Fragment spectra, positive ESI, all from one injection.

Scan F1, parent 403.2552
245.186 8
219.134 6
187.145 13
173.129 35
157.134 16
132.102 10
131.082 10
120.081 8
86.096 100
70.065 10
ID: Fragments: 187.145 C9H19N2O2+, 173.129 C8H17N2O2+, 157.134 C8H17N2O+, 86.096 C5H12N+. Likely formula C18H34N4O6 ([M+H]+, ion C18H35N4O6+). Likely class: Polypeptides. Estimated probability 0.95. Retention 240 s.

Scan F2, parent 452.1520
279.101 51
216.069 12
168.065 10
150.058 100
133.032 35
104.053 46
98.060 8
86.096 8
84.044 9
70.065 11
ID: Main product ions: 279.101 C10H19N2O5S+, 150.058 C5H12NO2S+, 133.032 C5H9O2S+, 104.053 C4H10NS+. Likely formula C17H29N3O7S2 ([M+H]+, ion C17H30N3O7S2+). Likely class: Carboxylic acids and derivatives. Estimated probability 0.99. Retention 240 s.
Chance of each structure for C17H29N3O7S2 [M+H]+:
- 0.22 CSCCC(NC(=O)CCC(NC(=O)C(CCSC)NC(C)=O)C(=O)O)C(=O)O (in silico)
- 0.78 something else

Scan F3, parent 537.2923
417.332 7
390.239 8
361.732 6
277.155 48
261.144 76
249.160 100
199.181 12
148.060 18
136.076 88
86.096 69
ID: Assigned ions: 249.160 C14H21N2O2+, 136.076 C8H10NO+. Likely formula C26H40N4O8 ([M+H]+, ion C26H41N4O8+). Likely class: Polypeptides. Estimated probability 0.99. Retention 245 s.
Chance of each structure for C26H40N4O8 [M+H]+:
- 0.18 CC(C)CC(N)C(=O)NC(Cc1ccc(O)cc1)C(=O)NC(CC(C)C)C(=O)NC(CCC(=O)O)C(=O)O
- 0.08 CC(C)CC(NC(=O)C(N)Cc1ccc(O)cc1)C(=O)NC(CC(C)C)C(=O)NC(CCC(=O)O)C(=O)O (in silico)
- 0.06 CCC(C)C(NC(=O)C(N)Cc1ccc(O)cc1)C(=O)NC(CC(C)C)C(=O)NC(CCC(=O)O)C(=O)O (in silico)
- 0.03 CCC(C)C(NC(=O)C(CC(C)C)NC(=O)C(N)Cc1ccc(O)cc1)C(=O)NC(CCC(=O)O)C(=O)O (in silico)
- 0.65 something else

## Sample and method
Species: Amycolatopsis japonicum
Mass spectrometer: Orbitrap ID-X
Preparation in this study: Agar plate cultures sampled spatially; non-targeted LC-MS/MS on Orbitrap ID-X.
Genotype: EDDS gene deletion mutant
Setting: agar plate
Study: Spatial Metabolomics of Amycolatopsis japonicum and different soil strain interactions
Tags: Amycolatopsis japonicum, Soil bacteria, Metabolic interaction
